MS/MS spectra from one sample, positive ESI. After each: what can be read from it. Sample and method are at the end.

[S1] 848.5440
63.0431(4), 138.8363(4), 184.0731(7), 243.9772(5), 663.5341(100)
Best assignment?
phosphatidylserine; PS 41:7; C47H78NO10P; [M+H]+. Elutes at 7.4 min. CE 22.5.
Annotated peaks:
  63.0431 = C2H7O2+

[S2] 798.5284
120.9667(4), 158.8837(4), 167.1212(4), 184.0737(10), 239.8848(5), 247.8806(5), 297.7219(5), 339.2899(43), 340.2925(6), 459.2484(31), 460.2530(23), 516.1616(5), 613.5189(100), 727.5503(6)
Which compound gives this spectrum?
[M+H]+ of PS 37:4, C43H76NO10P (rule-based lipid annotation). Elutes at 7.4 min. CE 22.5.
Annotated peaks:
  339.2899 = C21H39O3+
  459.2484 = C23H40O7P+
  613.5189 = C40H69O4+

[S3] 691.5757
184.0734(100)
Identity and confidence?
C38H80N2O6P+; most likely C38H79N2O6P as [M+H]+. No structure assigned. Class: Sphingolipids. Elutes at 7.4 min. CE 22.5.
Annotated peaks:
  184.0734 = C5H15NO4P+

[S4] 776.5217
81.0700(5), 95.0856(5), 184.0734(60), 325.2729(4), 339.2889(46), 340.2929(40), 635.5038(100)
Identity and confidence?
Composition C44H75NO8P+; not identified further. Elutes at 7.4 min. CE 22.5.
Annotated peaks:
  81.0700 = C6H9+
  95.0856 = C7H11+
  184.0734 = C5H15NO4P+
  325.2729 = C20H37O3+
  339.2889 = C21H39O3+
  635.5038 = C42H67O4+

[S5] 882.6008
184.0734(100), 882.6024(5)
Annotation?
[M+H]+ of PC 44:10, C52H84NO8P (rule-based lipid annotation). Sum composition; the individual chains are not resolved. Elutes at 7.4 min. CE 22.5.
Annotated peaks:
  184.0734 = C5H15NO4P+
  882.6024 = precursor

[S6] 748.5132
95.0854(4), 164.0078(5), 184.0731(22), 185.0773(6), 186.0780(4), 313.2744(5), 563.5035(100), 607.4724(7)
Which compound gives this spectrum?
Level 3: PS 33:1 | C39H74NO10P | [M+H]+. Elutes at 7.5 min. CE 22.5.
Annotated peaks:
  95.0854 = C7H11+
  313.2744 = C19H37O3+
  563.5035 = C36H67O4+

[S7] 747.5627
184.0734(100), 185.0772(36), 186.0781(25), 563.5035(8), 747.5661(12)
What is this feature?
Composition C40H80N2O8P+; not identified further. Another ion of the same compound would help confirm this. Elutes at 7.5 min. CE 22.5.
Annotated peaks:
  184.0734 = C5H15NO4P+
  747.5661 = precursor

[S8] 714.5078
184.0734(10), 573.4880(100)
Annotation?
Composition C39H73NO8P+; not identified further. Class: Glycerophospholipids. Elutes at 7.5 min. CE 22.5.
Annotated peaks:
  184.0734 = C5H15NO4P+
  573.4880 = C37H65O4+

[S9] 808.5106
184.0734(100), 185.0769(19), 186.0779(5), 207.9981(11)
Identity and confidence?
Composition C42H76NNaO10P+; not identified further. Another ion of the same compound would help confirm this. Elutes at 7.5 min. CE 22.5.
Annotated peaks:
  207.9981 = C3H8NNaO6P+

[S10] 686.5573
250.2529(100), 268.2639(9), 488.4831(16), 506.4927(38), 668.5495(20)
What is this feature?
C39H76NO8+; most likely C39H75NO8 as [M+H]+. No structure assigned. Class: Sphingolipids. Elutes at 7.5 min. CE 22.5.
Annotated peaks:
  250.2529 = C17H32N+
  268.2639 = C17H34NO+
  488.4831 = C33H62NO+
  506.4927 = C33H64NO2+
  668.5495 = C39H74NO7+ (loss of H2O)

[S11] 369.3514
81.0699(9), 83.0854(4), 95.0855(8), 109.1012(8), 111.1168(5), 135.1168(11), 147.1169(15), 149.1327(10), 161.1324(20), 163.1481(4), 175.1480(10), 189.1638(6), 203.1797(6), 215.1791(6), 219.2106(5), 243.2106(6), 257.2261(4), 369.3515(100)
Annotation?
Composition C27H45+; not identified further. Elutes at 7.5 min. CE 22.5.
Annotated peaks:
  81.0699 = C6H9+
  83.0854 = C6H11+
  95.0855 = C7H11+
  109.1012 = C8H13+
  111.1168 = C8H15+
  135.1168 = C10H15+
  147.1169 = C11H15+
  149.1327 = C11H17+
  161.1324 = C12H17+
  163.1481 = C12H19+
  175.1480 = C13H19+
  189.1638 = C14H21+
  203.1797 = C15H23+
  215.1791 = C16H23+
  219.2106 = C16H27+
  243.2106 = C18H27+
  257.2261 = C19H29+
  369.3515 = precursor

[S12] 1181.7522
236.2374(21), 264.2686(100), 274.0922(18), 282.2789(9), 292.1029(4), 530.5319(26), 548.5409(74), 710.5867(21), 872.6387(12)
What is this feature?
C59H109N2O21+; most likely C59H108N2O21 as [M+H]+. No structure assigned. Class: Sphingolipids. Elutes at 7.5 min. CE 22.5.
Possible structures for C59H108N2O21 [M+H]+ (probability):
  0.49 GM3 d18:1/18:0, CCCCCCCCCCCCCC=CC(O)C(COC1OC(CO)C(OC2OC(CO)C(O)C(OC3(C(=O)O)CC(O)C(NC(C)=O)C(C(O)C(O)CO)O3)C2O)C(O)C1O)NC(=O)CCCCCCCCCCCCCCCCC
  0.08 CCCCCCCCCCCCCC=CC(O)C(COC1OC(CO)C(OC2OC(COC3(C(=O)O)CC(O)C(NC(C)=O)C(C(O)C(O)CO)O3)C(O)C(O)C2O)C(O)C1O)NC(=O)CCCCCCCCCCCCCCCCC
  0.04 CCCCCCCCCCCCCC=CC(O)C(COC1OC(CO)C(OC2OC(CO)C(O)C(OC3C(C(=O)O)OC(C(O)C(O)CO)C(NC(C)=O)C3O)C2O)C(O)C1O)NC(=O)CCCCCCCCCCCCCCCCC
  0.39 something else
Annotated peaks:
  236.2374 = C16H30N+
  264.2686 = C18H34N+
  274.0922 = C11H16NO7+
  282.2789 = C18H36NO+
  292.1029 = C11H18NO8+
  710.5867 = C46H78O5+•

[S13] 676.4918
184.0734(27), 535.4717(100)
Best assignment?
Composition C36H71NO8P+; not identified further. Elutes at 7.5 min. CE 22.5.
Annotated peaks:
  184.0734 = C5H15NO4P+
  535.4717 = C34H63O4+

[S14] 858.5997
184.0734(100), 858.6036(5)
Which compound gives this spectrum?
C50H85NO8P+; most likely C50H84NO8P as [M+H]+. No structure assigned. Elutes at 7.5 min. CE 22.5.
Annotated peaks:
  184.0734 = C5H15NO4P+
  858.6036 = precursor

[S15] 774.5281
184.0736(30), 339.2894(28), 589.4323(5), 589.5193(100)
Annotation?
phosphatidylserine; PS 35:2; C41H76NO10P; [M+H]+. Elutes at 7.5 min. CE 22.5.
Annotated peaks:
  339.2894 = C21H39O3+
  589.5193 = C38H69O4+

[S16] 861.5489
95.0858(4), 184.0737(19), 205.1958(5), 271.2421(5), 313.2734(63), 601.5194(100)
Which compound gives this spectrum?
C45H82O13P+; most likely C45H81O13P as [M+H]+. No structure assigned. Elutes at 7.6 min. CE 22.5.
Annotated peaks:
  95.0858 = C7H11+
  184.0737 = C9H12O4+•
  205.1958 = C15H25+
  271.2421 = C20H31+
  313.2734 = C19H37O3+
  601.5194 = C39H69O4+

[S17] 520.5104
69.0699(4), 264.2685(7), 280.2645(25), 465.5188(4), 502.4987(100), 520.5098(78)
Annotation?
Composition C34H66NO2+; not identified further. Elutes at 7.6 min. CE 22.5.
Annotated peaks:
  69.0699 = C5H9+
  264.2685 = C18H34N+
  280.2645 = C18H34NO+
  502.4987 = C34H64NO+ (loss of H2O)
  520.5098 = precursor

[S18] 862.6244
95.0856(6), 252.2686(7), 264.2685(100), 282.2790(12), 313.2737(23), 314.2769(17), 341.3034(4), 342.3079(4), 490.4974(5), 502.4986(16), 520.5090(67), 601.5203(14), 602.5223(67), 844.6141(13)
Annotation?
C46H88NO13+; most likely C46H87NO13 as [M+H]+. No structure assigned. Class: Sphingolipids. Elutes at 7.6 min. CE 22.5.
Annotated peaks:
  95.0856 = C7H11+
  252.2686 = C17H34N+
  264.2685 = C18H34N+
  282.2790 = C18H36NO+
  313.2737 = C19H37O3+
  341.3034 = C21H41O3+
  490.4974 = C33H64NO+
  502.4986 = C34H64NO+
  520.5090 = C34H66NO2+
  844.6141 = C46H86NO12+ (loss of H2O)

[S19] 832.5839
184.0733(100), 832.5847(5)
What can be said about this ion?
C48H83NO8P+; most likely C48H82NO8P as [M+H]+. No structure assigned. Elutes at 7.6 min. CE 22.5.
Annotated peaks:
  184.0733 = C5H15NO4P+
  832.5847 = precursor

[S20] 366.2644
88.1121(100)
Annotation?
Composition C21H36NO4+; not identified further. Elutes at 7.6 min. CE 22.5.
Possible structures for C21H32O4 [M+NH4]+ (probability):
  0.11 CC(=O)C1(O)CCC2C3CCC4CC(O)CCC4(C)C3C(=O)CC21C
  0.89 something else
Annotated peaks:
  88.1121 = C5H14N+

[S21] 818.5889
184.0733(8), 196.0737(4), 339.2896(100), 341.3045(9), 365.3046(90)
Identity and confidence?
Ion formula probably C44H85NO10P+. Elutes at 7.6 min. CE 22.5.
Annotated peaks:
  184.0733 = C5H15NO4P+
  196.0737 = C6H15NO4P+
  339.2896 = C21H39O3+
  341.3045 = C21H41O3+
  365.3046 = C23H41O3+

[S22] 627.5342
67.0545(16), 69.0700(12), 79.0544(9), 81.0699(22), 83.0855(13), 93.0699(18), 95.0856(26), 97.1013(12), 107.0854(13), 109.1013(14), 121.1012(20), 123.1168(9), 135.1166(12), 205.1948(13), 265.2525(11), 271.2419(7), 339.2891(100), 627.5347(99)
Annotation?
C41H71O4+; most likely C41H72O5 as [M+H-H2O]+. No structure assigned. Elutes at 7.6 min. CE 22.5.
Annotated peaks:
  67.0545 = C5H7+
  69.0700 = C5H9+
  79.0544 = C6H7+
  81.0699 = C6H9+
  83.0855 = C6H11+
  93.0699 = C7H9+
  95.0856 = C7H11+
  97.1013 = C7H13+
  107.0854 = C8H11+
  109.1013 = C8H13+
  121.1012 = C9H13+
  123.1168 = C9H15+
  135.1166 = C10H15+
  205.1948 = C15H25+
  265.2525 = C18H33O+
  271.2419 = C20H31+
  339.2891 = C21H39O3+
  627.5347 = precursor

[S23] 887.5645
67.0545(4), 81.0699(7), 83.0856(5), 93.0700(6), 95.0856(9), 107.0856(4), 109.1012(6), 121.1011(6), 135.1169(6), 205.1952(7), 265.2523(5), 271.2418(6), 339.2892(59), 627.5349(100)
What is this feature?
C47H84O13P+; most likely C47H83O13P as [M+H]+. No structure assigned. Elutes at 7.6 min. CE 22.5.
Annotated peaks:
  67.0545 = C5H7+
  81.0699 = C6H9+
  83.0856 = C6H11+
  93.0700 = C7H9+
  95.0856 = C7H11+
  107.0856 = C8H11+
  109.1012 = C8H13+
  121.1011 = C9H13+
  135.1169 = C10H15+
  205.1952 = C15H25+
  265.2523 = C18H33O+
  271.2418 = C20H31+
  339.2892 = C21H39O3+
  627.5349 = C41H71O4+

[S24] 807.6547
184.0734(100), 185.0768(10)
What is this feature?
Composition C44H92N2O8P+; not identified further. Class: Glycerophospholipids. Elutes at 7.7 min. CE 22.5.
Annotated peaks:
  184.0734 = C5H15NO4P+

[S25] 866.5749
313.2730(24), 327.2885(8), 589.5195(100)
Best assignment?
Level 3: PI 35:2 | C44H81O13P | [M+NH4]+. Elutes at 7.7 min. CE 22.5.
Annotated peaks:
  313.2730 = C19H37O3+
  327.2885 = C20H39O3+
  589.5195 = C38H69O4+

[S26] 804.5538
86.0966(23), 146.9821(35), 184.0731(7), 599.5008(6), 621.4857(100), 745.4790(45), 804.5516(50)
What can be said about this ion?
C44H80NNaO8P+; most likely C44H80NO8P as [M+Na]+. No structure assigned. Elutes at 7.7 min. CE 22.5.
Annotated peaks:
  86.0966 = C5H12N+
  146.9821 = C2H5NaO4P+
  745.4790 = C41H71NaO8P+ (loss of C3H9N)
  804.5516 = precursor

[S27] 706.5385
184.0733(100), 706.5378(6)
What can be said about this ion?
Lipid PC 30:0 (C38H76NO8P, [M+H]+); chains and positions are not fixed. Elutes at 7.7 min. CE 22.5.
Annotated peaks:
  184.0733 = C5H15NO4P+
  706.5378 = precursor

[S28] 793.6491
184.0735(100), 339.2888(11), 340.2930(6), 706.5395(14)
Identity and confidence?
Unknown. Elutes at 7.7 min. CE 22.5.

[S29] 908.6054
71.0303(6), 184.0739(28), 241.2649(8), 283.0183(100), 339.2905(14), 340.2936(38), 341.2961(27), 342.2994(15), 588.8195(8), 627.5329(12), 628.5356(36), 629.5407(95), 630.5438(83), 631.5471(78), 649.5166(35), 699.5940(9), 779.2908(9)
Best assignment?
Not annotated. Elutes at 7.7 min. CE 22.5.

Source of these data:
Sample origin: Homo sapiens
Instrument: Thermo Q Exactive Orbitrap
Material: HepG2 cells
Strain: HepG2
Treatment: untreated control
Method: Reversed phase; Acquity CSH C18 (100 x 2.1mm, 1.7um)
Time: 24 h
Study: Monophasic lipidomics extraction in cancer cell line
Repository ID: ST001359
